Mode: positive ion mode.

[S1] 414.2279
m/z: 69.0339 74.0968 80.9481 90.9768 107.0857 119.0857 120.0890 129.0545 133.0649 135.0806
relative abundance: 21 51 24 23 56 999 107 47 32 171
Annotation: C24H32NO5+; most likely C24H28O5 as [M+NH4]+. No structure assigned. Confidence 0.93. tR 5.5 min.
Assigned peaks: m/z 135.0806 C9H11O+; m/z 129.0545 C6H9O3+; m/z 119.0857 C9H11+; m/z 107.0857 C8H11+

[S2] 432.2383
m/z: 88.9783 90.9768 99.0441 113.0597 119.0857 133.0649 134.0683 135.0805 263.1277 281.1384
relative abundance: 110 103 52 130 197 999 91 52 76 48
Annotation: C24H34NO6+; most likely C24H30O6 as [M+NH4]+. No structure assigned. Likely class: Benzene and substituted derivatives. Confidence 0.95. tR 4.9 min.
Assigned peaks: m/z 281.1384 C15H21O5+; m/z 263.1277 C15H19O4+; m/z 135.0805 C9H11O+; m/z 133.0649 C9H9O+; m/z 119.0857 C9H11+; m/z 113.0597 C6H9O2+; m/z 99.0441 C5H7O2+
Possible structures for C24H30O6 [M+NH4]+ (probability): Dimethyldibenzylidene sorbitol, Cc1ccc(C2OC3COC(c4ccc(C)c(C)c4)OC3C(C(O)CO)O2)cc1C 0.22; Cc1ccc(C2OCC(C(O)C(O)C3COC(c4ccc(C)c(C)c4)O3)O2)cc1C 0.07; CCc1ccc(C2OC3COC(c4ccc(CC)cc4)OC3C(C(O)CO)O2)cc1 0.06; Cc1cc(C)cc(C2OC3COC(c4cc(C)cc(C)c4)OC3C(C(O)CO)O2)c1 0.05; not listed 0.60

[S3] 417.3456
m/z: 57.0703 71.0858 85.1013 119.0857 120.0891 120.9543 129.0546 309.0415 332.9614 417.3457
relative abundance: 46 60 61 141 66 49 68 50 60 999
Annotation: Composition C24H46N2NaO2+; not identified further. Another ion of the same compound would help confirm this. Confidence 0.97. tR 4.8 min.
Assigned peaks: m/z 417.3457 C24H46N2NaO2+ (precursor); m/z 119.0857 C9H11+; m/z 85.1013 C6H13+; m/z 71.0858 C5H11+; m/z 57.0703 C4H9+

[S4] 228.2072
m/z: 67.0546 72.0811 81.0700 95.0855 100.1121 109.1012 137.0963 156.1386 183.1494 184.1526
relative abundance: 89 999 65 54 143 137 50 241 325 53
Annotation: Composition C12H26N3O+; not identified further. Confidence 0.92. tR 2.7 min.
Assigned peaks: m/z 183.1494 C10H19N2O+ (loss of C2H7N); m/z 156.1386 C9H18NO+ (loss of C3H8N2); m/z 109.1012 C8H13+; m/z 100.1121 C6H14N+; m/z 95.0855 C7H11+; m/z 81.0700 C6H9+; m/z 72.0811 C4H10N+; m/z 67.0546 C5H7+

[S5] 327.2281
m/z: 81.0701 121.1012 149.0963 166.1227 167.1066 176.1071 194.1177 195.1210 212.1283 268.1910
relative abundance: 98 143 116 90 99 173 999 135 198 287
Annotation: C17H31N2O4+; most likely C17H27NO4 as [M+NH4]+. No structure assigned. Confidence 0.95. tR 5.1 min.
Assigned peaks: m/z 268.1910 C15H26NO3+ (loss of C2H5NO); m/z 212.1283 C11H18NO3+; m/z 194.1177 C11H16NO2+; m/z 176.1071 C11H14NO+; m/z 167.1066 C10H15O2+; m/z 166.1227 C10H16NO+; m/z 149.0963 C10H13O+; m/z 121.1012 C9H13+; m/z 81.0701 C6H9+

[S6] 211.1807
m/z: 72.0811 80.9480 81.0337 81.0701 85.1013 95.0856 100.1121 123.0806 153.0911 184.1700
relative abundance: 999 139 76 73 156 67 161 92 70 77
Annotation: C12H23N2O+; most likely C12H22N2O as [M+H]+. No structure assigned. Confidence 0.93. tR 3.9 min.
Assigned peaks: m/z 184.1700 C11H22NO+ (loss of HCN); m/z 123.0806 C8H11O+ (loss of C4H12N2); m/z 100.1121 C6H14N+; m/z 95.0856 C7H11+; m/z 85.1013 C6H13+; m/z 81.0701 C6H9+; m/z 81.0337 C5H5O+; m/z 72.0811 C4H10N+

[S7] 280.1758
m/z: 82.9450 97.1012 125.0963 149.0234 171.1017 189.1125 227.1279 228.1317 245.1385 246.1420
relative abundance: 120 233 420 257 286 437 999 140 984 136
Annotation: C12H26NO6+; most likely C12H22O6 as [M+NH4]+. No structure assigned. Confidence 0.97. tR 2.7 min.
Assigned peaks: m/z 245.1385 C12H21O5+ (loss of H2O + NH3); m/z 227.1279 C12H19O4+ (loss of 2 H2O + NH3); m/z 189.1125 C9H17O4+ (loss of C3H9NO2); m/z 171.1017 C9H15O3+; m/z 125.0963 C8H13O+; m/z 97.1012 C7H13+

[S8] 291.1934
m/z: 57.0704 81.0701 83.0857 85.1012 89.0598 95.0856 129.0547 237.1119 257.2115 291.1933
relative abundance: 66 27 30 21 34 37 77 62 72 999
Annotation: C16H28NaO3+; most likely C16H28O3 as [M+Na]+. No structure assigned. Another ion of the same compound would help confirm this. Confidence 0.91. tR 5.0 min.
Assigned peaks: m/z 291.1933 C16H28NaO3+ (precursor); m/z 129.0547 C6H9O3+; m/z 95.0856 C7H11+; m/z 85.1012 C6H13+; m/z 83.0857 C6H11+; m/z 81.0701 C6H9+; m/z 57.0704 C4H9+

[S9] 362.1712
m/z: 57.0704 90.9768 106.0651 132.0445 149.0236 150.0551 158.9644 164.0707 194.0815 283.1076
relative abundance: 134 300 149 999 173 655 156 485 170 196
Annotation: C18H24N3O5+; most likely C18H20N2O5 as [M+NH4]+. No structure assigned. Likely class: Benzene and substituted derivatives. Confidence 0.97. tR 3.7 min.
Assigned peaks: m/z 283.1076 C16H15N2O3+ (loss of C2H9NO2); m/z 194.0815 C10H12NO3+; m/z 164.0707 C9H10NO2+; m/z 150.0551 C8H8NO2+; m/z 149.0236 C8H5O3+; m/z 132.0445 C8H6NO+; m/z 106.0651 C7H8N+; m/z 57.0704 C4H9+
Possible structures for C18H20N2O5 [M+NH4]+ (probability): COC(=O)Nc1ccc(Cc2ccc(NC(=O)OCCO)cc2)cc1 (in silico) 0.22; not listed 0.78

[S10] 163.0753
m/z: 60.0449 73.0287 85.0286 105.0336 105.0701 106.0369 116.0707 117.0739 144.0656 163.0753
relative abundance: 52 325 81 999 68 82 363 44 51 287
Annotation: Composition C10H11O2+; not identified further. Confidence 1.00. tR 5.4 min.
Assigned peaks: m/z 163.0753 C10H11O2+ (precursor); m/z 105.0701 C8H9+ (loss of C2H2O2); m/z 105.0336 C7H5O+ (loss of C3H6O); m/z 85.0286 C4H5O2+ (loss of C6H6); m/z 73.0287 C3H5O2+ (loss of C7H6)
Possible structures for C10H10O2 [M+H]+ (probability): Benzoylacetone, CC(=O)CC(=O)c1ccccc1 0.38; Allyl benzoate, C=CCOC(=O)c1ccccc1 0.10; not listed 0.52

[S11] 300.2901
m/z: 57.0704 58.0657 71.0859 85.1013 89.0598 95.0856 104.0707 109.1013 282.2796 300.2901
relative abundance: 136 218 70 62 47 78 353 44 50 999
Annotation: Composition C18H38NO2+; not identified further. Confidence 1.00. tR 4.7 min.
Assigned peaks: m/z 300.2901 C18H38NO2+ (precursor); m/z 282.2796 C18H36NO+ (loss of H2O); m/z 109.1013 C8H13+; m/z 104.0707 C4H10NO2+; m/z 95.0856 C7H11+; m/z 85.1013 C6H13+; m/z 71.0859 C5H11+; m/z 58.0657 C3H8N+; m/z 57.0704 C4H9+
Possible structures (probability): laurcetium, CCCCCCCCCCCC[N+](C)(C)CC(=O)OCC as [M]+ 0.06; carboxymethyl-dimethyl-tetradecylazanium, CCCCCCCCCCCCCC[N+](C)(C)CC(=O)O as [M+H]+ 0.04; not listed 0.90

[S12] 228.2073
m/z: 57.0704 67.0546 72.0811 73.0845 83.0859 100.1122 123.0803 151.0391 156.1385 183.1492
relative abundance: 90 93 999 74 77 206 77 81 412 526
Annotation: Composition C12H26N3O+; not identified further. Confidence 0.92. tR 3.0 min.
Assigned peaks: m/z 183.1492 C10H19N2O+ (loss of C2H7N); m/z 156.1385 C9H18NO+ (loss of C3H8N2); m/z 123.0803 C8H11O+; m/z 100.1122 C6H14N+; m/z 83.0859 C6H11+; m/z 72.0811 C4H10N+; m/z 67.0546 C5H7+; m/z 57.0704 C4H9+

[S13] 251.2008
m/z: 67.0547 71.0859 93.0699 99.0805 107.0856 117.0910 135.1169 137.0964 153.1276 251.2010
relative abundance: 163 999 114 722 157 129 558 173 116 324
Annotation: Composition C16H27O2+; not identified further. Confidence 1.00. tR 5.0 min.
Assigned peaks: m/z 251.2010 C16H27O2+ (precursor); m/z 153.1276 C10H17O+ (loss of C6H10O); m/z 137.0964 C9H13O+; m/z 135.1169 C10H15+; m/z 117.0910 C6H13O2+; m/z 107.0856 C8H11+; m/z 99.0805 C6H11O+; m/z 93.0699 C7H9+; m/z 71.0859 C5H11+; m/z 67.0547 C5H7+

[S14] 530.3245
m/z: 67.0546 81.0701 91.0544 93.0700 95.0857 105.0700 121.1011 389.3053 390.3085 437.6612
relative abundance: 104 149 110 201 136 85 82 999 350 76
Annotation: [M+H]+ of LPE 22:4, C27H48NO7P (rule-based lipid annotation). tR 5.2 min.
Assigned peaks: m/z 389.3053 C25H41O3+; m/z 121.1011 C9H13+; m/z 105.0700 C8H9+; m/z 95.0857 C7H11+; m/z 93.0700 C7H9+; m/z 91.0544 C7H7+; m/z 81.0701 C6H9+; m/z 67.0546 C5H7+

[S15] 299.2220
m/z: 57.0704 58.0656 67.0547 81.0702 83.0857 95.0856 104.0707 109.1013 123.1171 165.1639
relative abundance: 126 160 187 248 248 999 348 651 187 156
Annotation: Composition C17H31O4+; not identified further. Confidence 0.99. tR 4.8 min.
Assigned peaks: m/z 165.1639 C12H21+; m/z 123.1171 C9H15+; m/z 109.1013 C8H13+; m/z 95.0856 C7H11+; m/z 83.0857 C6H11+; m/z 81.0702 C6H9+; m/z 67.0547 C5H7+; m/z 57.0704 C4H9+

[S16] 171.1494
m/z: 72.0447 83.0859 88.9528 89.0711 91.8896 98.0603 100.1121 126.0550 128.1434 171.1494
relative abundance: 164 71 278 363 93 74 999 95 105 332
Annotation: C9H19N2O+; most likely C9H18N2O as [M+H]+. No structure assigned. Confidence 0.90. tR 5.2 min.
Assigned peaks: m/z 171.1494 C9H19N2O+ (precursor); m/z 128.1434 C8H18N+ (loss of HNCO); m/z 100.1121 C6H14N+ (loss of C3H5NO); m/z 98.0603 C5H8NO+ (loss of C4H11N); m/z 89.0711 C3H9N2O+ (loss of C6H10); m/z 83.0859 C6H11+ (loss of C3H8N2O); m/z 72.0447 C3H6NO+ (loss of C6H13N)
Possible structures for C9H18N2O [M+H]+ (probability): 3-amino-N-cyclohexylpropanamide, NCCC(=O)NC1CCCCC1 0.04; 1-Cyclohexyl-3-ethylurea, CCNC(=O)NC1CCCCC1 0.04; 2-amino-N-cyclohexylpropanamide, CC(N)C(=O)NC1CCCCC1 0.03; not listed 0.89

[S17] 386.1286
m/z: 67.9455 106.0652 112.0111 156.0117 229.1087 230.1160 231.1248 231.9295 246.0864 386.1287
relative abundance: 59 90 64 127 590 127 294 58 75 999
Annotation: C18H20N5O3S+; most likely C18H19N5O3S as [M+H]+. No structure assigned. Likely class: Benzene and substituted derivatives. Confidence 0.96. tR 4.4 min.
Assigned peaks: m/z 386.1287 C18H20N5O3S+ (precursor); m/z 231.1248 C12H15N4O+; m/z 230.1160 C12H14N4O+•; m/z 229.1087 C12H13N4O+; m/z 156.0117 C6H6NO2S+; m/z 106.0652 C7H8N+
Possible structures for C18H19N5O3S [M+H]+ (probability): Nc1ccc(S(=O)(=O)Nc2nc3ccccc3nc2N2CCOCC2)cc1 0.11; not listed 0.89

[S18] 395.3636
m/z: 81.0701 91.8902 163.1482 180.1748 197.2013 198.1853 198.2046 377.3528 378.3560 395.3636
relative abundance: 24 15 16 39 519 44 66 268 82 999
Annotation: Ion formula probably C24H47N2O2+. Confidence 0.78. tR 4.8 min.
Assigned peaks: m/z 395.3636 C24H47N2O2+ (precursor); m/z 377.3528 C24H45N2O+ (loss of H2O); m/z 198.1853 C12H24NO+; m/z 197.2013 C12H25N2+; m/z 180.1748 C12H22N+; m/z 81.0701 C6H9+

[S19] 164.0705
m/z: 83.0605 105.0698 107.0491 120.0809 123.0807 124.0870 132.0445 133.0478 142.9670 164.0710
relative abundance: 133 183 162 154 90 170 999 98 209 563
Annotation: Composition C9H10NO2+; not identified further. Confidence 0.94. tR 4.1 min.
Assigned peaks: m/z 164.0710 C9H10NO2+ (precursor); m/z 132.0445 C8H6NO+ (loss of CH4O); m/z 120.0809 C8H10N+ (loss of CO2); m/z 107.0491 C7H7O+ (loss of C2H3NO); m/z 105.0698 C8H9+ (loss of CHNO2)

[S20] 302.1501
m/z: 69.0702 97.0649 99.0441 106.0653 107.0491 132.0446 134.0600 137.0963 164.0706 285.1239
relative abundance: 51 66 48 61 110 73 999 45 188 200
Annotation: C16H20N3O3+; most likely C16H16N2O3 as [M+NH4]+. No structure assigned. Confidence 0.87. tR 3.7 min.
Assigned peaks: m/z 285.1239 C16H17N2O3+ (loss of NH3); m/z 164.0706 C9H10NO2+; m/z 137.0963 C9H13O+; m/z 134.0600 C8H8NO+; m/z 132.0446 C8H6NO+; m/z 107.0491 C7H7O+; m/z 106.0653 C7H8N+; m/z 99.0441 C5H7O2+; m/z 97.0649 C6H9O+; m/z 69.0702 C5H9+
Possible structures for C16H16N2O3 [M+NH4]+ (probability): COC(=O)Nc1ccc(Cc2ccc(NC=O)cc2)cc1 (in silico) 0.19; not listed 0.81

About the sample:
Organism or sample type: Homo sapiens
Instrument: Q Exactive
Material: human milk
